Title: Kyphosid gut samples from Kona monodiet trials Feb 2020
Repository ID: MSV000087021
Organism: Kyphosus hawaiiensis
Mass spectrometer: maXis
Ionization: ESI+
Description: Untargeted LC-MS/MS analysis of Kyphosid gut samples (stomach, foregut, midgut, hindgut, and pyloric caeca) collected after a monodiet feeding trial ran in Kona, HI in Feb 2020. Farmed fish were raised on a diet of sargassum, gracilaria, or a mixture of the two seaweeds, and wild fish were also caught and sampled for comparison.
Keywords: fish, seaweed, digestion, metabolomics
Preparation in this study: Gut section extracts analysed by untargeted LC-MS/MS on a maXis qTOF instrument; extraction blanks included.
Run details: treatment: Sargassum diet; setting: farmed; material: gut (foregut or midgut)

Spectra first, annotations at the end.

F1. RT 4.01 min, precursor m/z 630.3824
(86.096,34%) C5H12N+, (171.114,26%) C8H15N2O2+, (173.128,17%) C8H17N2O2+, (199.182,14%), (201.122,13%), (202.082,15%) C7H12N3O4+, (213.088,17%) C10H9N6+, (227.176,19%) C12H23N2O2+, (228.134,20%) C10H18N3O3+, (240.135,14%) C11H18N3O3+, (269.162,23%) C12H21N4O3+, (270.145,13%), (287.172,37%) C12H23N4O4+, (296.196,15%) C15H26N3O3+, (297.156,100%) C13H21N4O4+, (298.158,12%), (315.167,79%) C13H23N4O5+, (316.171,14%), (328.114,17%), (382.246,24%), (383.233,18%), (400.256,48%), (401.259,12%), (410.240,48%), (428.251,53%) C19H34N5O6+, (459.210,34%) C19H31N4O9+ (C9H21N3 lost), (541.334,18%) C25H45N6O7+ (C3H7NO2 lost), (630.381,26%) C28H52N7O9+ (precursor)
F2. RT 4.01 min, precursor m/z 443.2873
(86.096,15%) C5H12N+, (87.099,1%), (120.080,1%), (132.103,1%), (157.134,4%), (183.149,7%) C10H19N2O+, (185.131,2%), (185.165,11%) C10H21N2O+, (186.168,2%), (187.145,10%) C9H19N2O2+, (197.129,2%), (199.182,1%), (213.160,3%), (215.139,5%) C10H19N2O3+, (229.155,100%) C11H21N2O3+, (230.159,13%), (231.161,1%), (243.136,2%), (327.207,1%)
F3. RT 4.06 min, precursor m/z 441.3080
(86.096,25%) C5H12N+, (87.099,1%), (98.061,2%), (101.070,3%), (110.071,2%), (116.072,3%), (120.081,2%), (126.054,2%), (132.100,1%), (143.118,2%), (169.134,2%), (183.150,13%) C10H19N2O+, (184.151,1%), (185.165,6%) C10H21N2O+, (187.145,27%) C9H19N2O2+, (188.147,1%), (197.131,2%), (199.180,6%) C11H23N2O+, (200.184,1%), (211.144,4%) C11H19N2O2+, (213.158,2%), (215.140,50%) C10H19N2O3+, (216.142,5%), (229.155,100%) C11H21N2O3+, (230.158,13%), (326.207,13%) C16H28N3O4+ (C6H13NO lost), (327.211,2%), (343.097,2%)
F4. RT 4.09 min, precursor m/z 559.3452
(86.096,87%) C5H12N+, (120.081,14%) C8H10N+, (155.118,13%) C8H15N2O+, (159.091,16%) C10H11N2+, (171.113,48%) C8H15N2O2+, (173.129,40%) C8H17N2O2+, (183.113,15%) C9H15N2O2+, (199.182,17%), (200.140,35%) C9H18N3O2+, (201.123,26%) C9H17N2O3+, (202.082,23%) C7H12N3O4+, (228.137,48%), (229.155,28%) C11H21N2O3+, (240.135,22%) C11H18N3O3+, (245.186,27%) C12H25N2O3+, (258.146,16%), (269.162,29%) C12H21N4O3+, (270.146,15%), (287.172,41%), (297.157,100%), (298.160,19%), (315.166,82%) C13H23N4O5+, (316.128,13%) C13H20N2O7+•, (382.245,22%), (400.256,41%) C18H34N5O5+ (C7H13NO3 lost), (410.240,19%) C19H32N5O5+ (C6H15NO3 lost), (428.250,18%) C19H34N5O6+ (C6H13NO2 lost), (559.345,16%) C25H47N6O8+ (precursor)
F5. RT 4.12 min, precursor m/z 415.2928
(86.096,100%) C5H12N+, (116.071,4%), (120.080,8%) C8H10N+, (129.102,4%) C6H13N2O+, (130.067,9%), (132.081,5%) C9H10N+, (136.077,3%), (141.100,5%), (159.090,12%), (183.113,5%) C9H15N2O2+, (185.099,3%), (187.107,9%) C8H15N2O3+, (187.145,9%) C9H19N2O2+, (189.123,22%) C8H17N2O3+, (190.126,5%), (195.082,4%), (199.181,89%) C11H23N2O+, (200.144,6%) C14H18N+, (200.183,10%), (201.123,12%) C9H17N2O3+, (227.110,4%), (227.176,24%) C12H23N2O2+ (C8H16N2O3 lost), (229.120,8%), (243.135,3%), (255.149,5%), (273.178,3%)
F6. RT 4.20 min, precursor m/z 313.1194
(99.044,6%) C5H7O2+, (118.065,9%) C8H8N+ (C9H9NO4 lost), (130.065,100%) C9H8N+ (C8H9NO4 lost), (131.068,13%), (138.055,33%) C7H8NO2+ (C10H9NO2 lost), (144.080,13%) C10H10N+ (C7H7NO4 lost), (146.060,32%) C9H8NO+ (C8H9NO3 lost), (167.064,8%), (169.077,22%) C11H9N2+ (C6H8O4 lost), (170.061,5%), (171.091,7%) C11H11N2+ (C6H6O4 lost), (180.081,11%) C13H10N+ (C4H7NO4 lost), (181.088,5%), (182.095,5%) C13H12N+ (C4H5NO4 lost), (184.062,3%), (185.070,6%) C11H9N2O+ (C6H8O3 lost), (188.073,13%), (197.078,10%), (198.091,5%) C13H12NO+ (C4H5NO3 lost), (208.077,7%), (212.109,15%), (215.082,100%) C12H11N2O2+ (C5H6O2 lost), (216.085,9%), (225.080,5%), (226.084,4%), (240.103,38%) C15H14NO2+ (C2H3NO2 lost), (241.106,6%), (282.098,4%)
F7. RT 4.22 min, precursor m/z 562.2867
(86.096,72%) C5H12N+, (101.071,6%) C4H9N2O+, (102.054,7%) C4H8NO2+, (116.071,64%) C5H10NO2+, (120.081,99%) C8H10N+, (121.084,9%), (129.102,6%) C6H13N2O+, (136.076,6%) C8H10NO+, (159.084,11%), (166.084,7%), (169.061,28%) C7H9N2O3+, (171.114,8%), (173.128,10%) C8H17N2O2+, (187.071,100%) C7H11N2O4+, (188.073,12%), (201.123,11%) C9H17N2O3+, (213.090,6%), (215.139,12%) C10H19N2O3+, (254.149,25%) C12H20N3O3+, (263.139,93%) C14H19N2O3+, (264.141,14%), (272.160,29%) C12H22N3O4+, (282.146,13%) C13H20N3O4+, (289.119,6%) C15H17N2O4+, (300.156,78%) C13H22N3O5+, (301.160,12%), (419.228,11%) C21H31N4O5+ (C6H9NO3 lost), (447.228,10%) C25H29N5O3+•
F8. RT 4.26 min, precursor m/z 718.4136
(86.096,17%) C5H12N+, (120.080,19%) C8H10N+, (157.100,12%), (167.081,37%) C8H11N2O2+, (185.094,53%) C11H11N3+•, (213.158,14%), (219.149,30%) C13H19N2O+, (229.154,27%) C11H21N2O3+, (245.078,20%), (247.143,29%), (252.174,12%) C18H22N+, (261.124,11%) C14H17N2O3+, (270.184,19%), (280.167,78%), (298.177,70%), (299.180,15%), (332.163,11%), (358.165,15%), (369.250,20%), (376.119,15%), (397.245,46%), (413.220,15%), (472.276,100%) C21H38N5O7+, (473.279,24%), (526.303,21%), (544.310,13%), (643.381,17%) C33H51N6O7+ (C2H5NO2 lost), (718.411,12%) C35H56N7O9+ (precursor)
F9. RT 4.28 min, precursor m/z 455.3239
(84.044,1%), (84.080,2%), (86.096,19%) C5H12N+, (87.099,2%), (110.070,2%), (120.079,6%), (129.104,2%), (130.066,2%), (183.149,7%) C10H19N2O+, (187.145,1%), (195.089,2%), (199.180,12%) C11H23N2O+, (200.183,4%), (201.126,2%), (211.143,2%), (227.174,2%), (229.156,100%) C11H21N2O3+, (230.158,12%), (253.103,2%), (342.236,1%)
F10. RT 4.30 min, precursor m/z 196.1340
(91.054,5%) C7H7+ (C4H11NO2 lost), (97.065,4%) C6H9O+ (C5H9NO lost), (107.049,12%) C7H7O+ (C4H11NO lost), (107.074,4%) C7H9N+•, (108.082,6%) C7H10N+ (C4H8O2 lost), (109.064,5%) C7H9O+ (C4H9NO lost), (110.062,4%), (110.100,5%), (119.083,4%), (125.084,14%), (134.059,5%), (135.044,7%), (136.113,11%), (150.092,16%), (152.107,10%) C9H14NO+ (C2H4O lost), (154.123,23%) C9H16NO+ (C2H2O lost), (166.086,21%) C9H12NO2+ (C2H6 lost), (167.094,35%) C9H13NO2+•, (178.122,6%) C11H16NO+ (H2O lost), (196.134,100%) C11H18NO2+ (precursor)
F11. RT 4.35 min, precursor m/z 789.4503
(120.082,33%) C8H10N+, (143.117,17%) C7H15N2O+, (167.083,18%), (171.114,37%), (185.092,19%) C8H13N2O3+, (185.165,14%) C10H21N2O+, (243.135,13%) C12H15N6+, (270.184,34%), (280.165,45%) C14H22N3O3+, (281.174,14%), (298.177,62%), (300.191,21%) C14H26N3O4+, (314.150,17%) C17H20N3O3+, (318.179,24%), (332.162,19%), (369.250,14%), (371.234,16%), (397.245,41%), (417.252,13%), (468.281,13%), (472.278,100%), (473.280,28%), (597.340,31%), (615.346,25%), (619.343,23%), (620.348,13%), (714.423,14%), (789.447,20%) C38H61N8O10+ (precursor)
F12. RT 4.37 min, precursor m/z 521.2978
(84.044,7%) C4H6NO+, (86.096,24%) C5H12N+, (87.099,3%), (102.054,4%), (110.073,3%), (120.081,100%) C8H10N+, (121.086,5%), (129.068,3%), (129.103,5%), (130.065,4%), (132.102,20%) C6H14NO2+, (147.080,3%), (159.093,5%), (187.145,4%), (197.129,28%) C10H17N2O2+, (198.130,3%), (201.125,3%), (215.140,10%) C10H19N2O3+, (216.142,5%), (223.154,3%), (225.128,4%) C16H17O+, (233.165,76%) C14H21N2O+, (234.168,12%), (243.135,69%) C11H19N2O4+, (244.136,9%), (261.159,28%) C15H21N2O2+, (262.163,5%), (390.203,6%) C20H28N3O5+ (C6H13NO2 lost)
F13. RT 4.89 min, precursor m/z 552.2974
(160.005,12%) C3H7NNaO3S+, (178.015,100%) C3H9NNaO4S+, (179.017,4%), (180.010,5%) C6H7NNaO2S+, (196.026,2%), (361.252,1%), (449.253,3%), (450.261,1%), (473.323,4%), (474.328,2%), (498.266,19%), (499.270,6%), (500.263,1%), (516.276,55%), (517.278,18%), (518.272,5%), (519.280,1%), (534.286,23%) C27H45NNaO6S+ (H2O lost), (535.289,8%), (536.283,1%), (552.296,7%) C27H47NNaO7S+ (precursor)
F14. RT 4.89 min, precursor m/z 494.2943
(107.086,10%) C8H11+, (109.100,9%), (119.085,11%) C9H11+, (121.103,9%), (126.022,29%) C2H8NO3S+, (133.101,10%) C10H13+, (138.021,16%) C3H8NO3S+, (145.103,14%), (147.116,21%) C11H15+, (149.134,9%), (156.033,100%) C3H10NO4S+, (161.133,19%) C12H17+, (163.113,9%), (175.150,12%), (177.129,16%), (185.131,9%), (201.165,16%), (211.150,11%) C13H23S+, (215.179,23%) C16H23+, (229.159,9%) C16H21O+, (238.072,11%) C11H12NO5+, (321.255,13%), (335.239,20%), (339.269,21%) C24H35O+ (C3H9NO4S lost), (340.269,10%), (353.248,18%) C24H33O2+ (C3H11NO3S lost), (371.258,55%) C24H35O3+ (C3H9NO2S lost), (494.298,22%) C27H44NO5S+ (precursor)
F15. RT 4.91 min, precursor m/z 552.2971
(86.095,1%), (129.103,1%), (160.004,8%), (178.015,100%) C3H9NNaO4S+, (179.018,5%), (180.014,6%) C4H6NO7+, (196.027,2%) C5H10NO5S+, (236.150,1%), (303.231,1%), (449.254,3%), (455.312,1%), (457.329,2%), (473.326,2%), (474.318,1%), (475.340,3%), (498.266,13%), (499.270,5%), (500.267,1%), (516.277,48%), (517.279,14%), (518.274,4%), (532.268,1%), (534.287,17%) C27H45NNaO6S+ (H2O lost), (535.288,5%), (536.284,2%), (536.353,2%), (538.375,9%), (552.295,7%) C27H47NNaO7S+ (precursor)
F16. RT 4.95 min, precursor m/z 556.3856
(149.094,3%), (184.073,5%), (201.164,2%), (236.148,7%) C10H22NO5+, (301.215,2%), (302.147,2%), (303.232,9%) C20H31O2+, (339.266,3%), (404.267,5%), (457.330,14%) C29H45O4+ (CH9NO4 lost), (458.337,5%), (464.285,16%), (475.341,18%) C29H47O5+ (CH7NO3 lost), (476.343,6%), (477.339,2%), (502.173,4%), (516.180,4%), (518.202,12%), (519.203,4%), (536.214,3%), (536.361,21%), (537.358,5%), (538.375,100%) C30H52NO7+ (H2O lost), (539.378,37%), (540.381,6%), (554.221,2%), (554.369,15%), (556.385,28%) C30H54NO8+ (precursor)
F17. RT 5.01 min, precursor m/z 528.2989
(138.022,18%) C3H8NO3S+, (156.033,100%) C3H10NO4S+, (157.035,4%), (158.030,4%) C2H8NO7+, (159.116,1%), (211.149,2%), (237.165,1%), (319.243,4%), (337.254,6%) C24H33O+ (C3H13NO6S lost), (338.257,2%), (355.264,5%), (356.269,2%), (492.278,6%) C27H42NO5S+ (2 H2O lost), (493.281,2%), (510.288,14%) C27H44NO6S+ (H2O lost), (511.290,3%), (512.290,1%)
F18. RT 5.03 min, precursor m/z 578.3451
(86.095,3%), (104.107,32%) C5H14NO+, (105.110,2%), (125.000,2%), (142.939,14%), (144.937,1%), (184.074,100%) C5H15NO4P+, (185.077,9%), (258.111,4%), (275.239,2%), (303.234,3%), (304.237,2%), (475.305,20%), (476.307,5%), (477.303,2%), (520.240,1%), (538.250,6%), (539.252,2%), (542.322,3%), (543.327,2%), (556.260,8%), (557.260,1%), (560.334,37%) C28H51NO8P+ (H2O lost), (561.341,13%) C28H52NO8P+•, (562.339,2%), (575.262,4%), (576.267,2%), (578.348,9%) C28H53NO9P+ (precursor)
F19. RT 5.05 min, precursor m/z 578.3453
(86.098,4%), (104.106,36%) C5H14NO+, (125.000,4%), (142.939,23%), (184.074,100%) C5H15NO4P+, (185.078,9%), (235.126,2%), (258.116,2%), (275.234,2%), (303.234,5%) C20H31O2+, (377.264,2%), (378.279,2%), (475.303,66%), (476.306,19%), (477.302,3%), (519.294,5%), (538.253,6%), (542.323,2%), (556.256,7%), (558.319,3%), (559.324,3%), (560.335,38%) C28H51NO8P+ (H2O lost), (561.338,14%), (562.341,3%), (575.261,16%), (576.265,6%), (578.343,9%) C28H53NO9P+ (precursor)
F20. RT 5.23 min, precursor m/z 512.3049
(107.087,5%), (121.101,6%) C9H13+, (133.102,5%) C10H13+, (135.115,5%), (138.022,19%) C3H8NO3S+, (140.037,39%), (145.102,5%) C11H13+, (147.117,8%) C11H15+, (149.134,8%), (156.033,100%) C3H10NO4S+, (159.117,10%) C12H15+, (161.132,10%) C12H17+, (163.111,5%), (175.148,10%) C13H19+, (177.131,5%) C9H21OS+, (187.149,5%), (201.165,18%), (215.179,14%) C16H23+, (217.159,6%) C15H21O+, (229.158,6%) C16H21O+, (238.077,10%), (321.257,13%) C24H33+ (C3H13NO6S lost), (332.155,5%), (339.270,26%), (340.272,7%), (476.283,5%), (494.292,36%) C27H44NO5S+ (H2O lost), (495.297,12%)
F21. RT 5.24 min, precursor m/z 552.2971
(160.005,9%), (178.015,100%) C3H9NNaO4S+, (179.017,6%), (180.012,4%), (196.026,2%), (361.250,1%), (455.312,2%), (457.327,2%), (473.325,14%), (474.329,3%), (475.340,8%), (476.340,2%), (498.266,17%), (499.270,6%), (500.265,2%), (516.276,64%), (517.280,20%), (518.280,6%), (534.286,21%) C27H45NNaO6S+ (H2O lost), (535.290,7%), (536.289,2%), (552.295,4%) C27H47NNaO7S+ (precursor)
F22. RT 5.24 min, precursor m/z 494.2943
(109.101,10%) C8H13+, (119.085,9%), (121.100,7%), (126.021,11%), (133.102,15%) C10H13+, (135.117,12%) C10H15+, (138.023,19%) C3H8NO3S+, (145.102,8%) C11H13+, (147.117,18%) C11H15+, (149.134,10%), (156.033,100%) C3H10NO4S+, (159.118,15%), (161.133,15%) C12H17+, (175.149,11%) C13H19+, (177.127,8%) C12H17O+, (185.134,11%), (187.149,9%) C14H19+, (199.150,8%) C12H23S+, (201.164,34%) C15H21+, (213.165,9%) C16H21+, (215.180,26%) C16H23+, (231.176,11%) C16H23O+, (238.074,11%) C8H16NO5S+, (321.259,13%) C24H33+ (C3H11NO5S lost), (322.266,8%), (339.269,22%) C24H35O+ (C3H9NO4S lost), (399.326,18%), (494.294,29%) C27H44NO5S+ (precursor)

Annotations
F1 (630.3824): Ion C28H52N7O9+, likely [M+H]+ of C28H51N7O9; structure open.
F2 (443.2873): Ion C21H39N4O6+, likely [M+H]+ of C21H38N4O6; structure open. Estimated probability 0.95.
F3 (441.3080): Ion C22H41N4O5+, likely [M+H]+ of C22H40N4O5; structure open. Estimated probability 0.97.
F4 (559.3452): Ion C25H47N6O8+, likely [M+H]+ of C25H46N6O8; structure open.
F5 (415.2928): Ion C20H39N4O5+, likely [M+H]+ of C20H38N4O5; structure open. Class: Polypeptides. Estimated probability 0.96.
F6 (313.1194): Ion C17H17N2O4+, likely [M+H]+ of C17H16N2O4; structure open. Estimated probability 0.94.
F7 (562.2867): Ion C27H40N5O8+, likely [M+H]+ of C27H39N5O8; structure open. Estimated probability 0.99.
Chance of each structure for C27H39N5O8 [M+H]+: 0.10 CC(C)CC(NC(=O)CNC(=O)C(N)CCC(=O)O)C(=O)NC(Cc1ccccc1)C(=O)N1CCCC1C(=O)O (in silico); 0.05 CCC(C)C(NC(=O)CNC(=O)C(N)CCC(=O)O)C(=O)NC(Cc1ccccc1)C(=O)N1CCCC1C(=O)O (in silico); 0.85 something else
F8 (718.4136): Ion C35H56N7O9+, likely [M+H]+ of C35H55N7O9; structure open. Class: Polypeptides.
Chance of each structure for C35H55N7O9 [M+H]+: 0.14 CC(C)CC(NC(=O)C(CO)NC(=O)C1CCCN1C(=O)C(Cc1ccccc1)NC(=O)C(N)C(C)C)C(=O)NC(C(=O)NCC(=O)O)C(C)C (in silico); 0.86 something else
F9 (455.3239): Ion formula C23H43N4O5+; adduct and structure open. Class: Polypeptides.
F10 (196.1340): Ion formula C11H18NO2+; adduct and structure open. Estimated probability 0.99.
F11 (789.4503): Ion C38H61N8O10+, likely [M+H]+ of C38H60N8O10; structure open. Class: Polypeptides. Estimated probability 0.92.
F12 (521.2978): Ion C26H41N4O7+, likely [M+H]+ of C26H40N4O7; structure open.
F13 (552.2974): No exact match. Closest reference: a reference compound, CC(CCC(=O)NC(CCS(=O)(=O)O)C(=O)O)C1CCC2C3C(O)CC4CC(O)CCC4(C)C3CCC12C ([M+Na]+ 580.2915), shifted by -27.9949 (-CO). Ion C27H47NNaO7S+, neutral C27H47NO7S. The formula is firmer than the structure.
F14 (494.2943): Ion formula C27H44NO5S+; adduct and structure open. Class: Steroids and steroid derivatives. Estimated probability 0.97.
F15 (552.2971): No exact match. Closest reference: a known compound, CC(CCC(=O)NC(CCS(=O)(=O)O)C(=O)O)C1CCC2C3C(O)CC4CC(O)CCC4(C)C3CCC12C ([M+Na]+ 580.2915), shifted by -27.9949 (-CO). Likely C27H47NO7S, observed as [M+Na]+. Treat the relationship as a lead only.
F16 (556.3856): Ion C30H54NO8+; neutral C30H53NO8, RDBE 5; structure open.
F17 (528.2989): Ion C27H46NO7S+, likely [M+H]+ of C27H45NO7S; structure open. Class: Steroids and steroid derivatives. Estimated probability 0.96.
Chance of each structure for C27H45NO7S [M+H]+: 0.20 CC(CCC(=O)NC(CO)CS(=O)(=O)O)C1CCC2C3C(=O)CC4CC(O)CCC4(C)C3CCC12C (in silico); 0.80 something else
F18 (578.3451): Ion C28H53NO9P+, likely [M+H]+ of C28H52NO9P; structure open. Class: Glycerophospholipids. Estimated probability 0.96.
F19 (578.3453): Ion C28H53NO9P+, likely [M+H]+ of C28H52NO9P; structure open. Class: Glycerophospholipids. Estimated probability 0.93.
F20 (512.3049): Level 3: related to the [M+H-H2O]+ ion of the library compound, CC(CCC(=O)NC(CCS(=O)(=O)O)C(=O)O)C1CCC2C3C(O)CC4CC(O)CCC4(C)C3CCC12C, with -CO (-27.9949 Da). Ion formula C27H46NO6S+. The scaffold is a hypothesis.
F21 (552.2971): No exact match. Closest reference: a known compound, CC(CCC(=O)NC(CCS(=O)(=O)O)C(=O)O)C1CCC2C3C(O)CC4CC(O)CCC4(C)C3CCC12C ([M+Na]+ 580.2915), shifted by -27.9949 (-CO). Formula C27H47NO7S, [M+Na]+. Treat the relationship as a lead only.
F22 (494.2943): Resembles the [M+H-2H2O]+ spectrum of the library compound (CC(CCC(=O)NC(CCS(=O)(=O)O)C(=O)O)C1CCC2C3C(O)CC4CC(O)CCC4(C)C3CCC12C, m/z 522.2884); the precursor differs by -CO. Ion formula C27H44NO5S+. Treat the relationship as a lead only. Possibly an in-source product of F20.
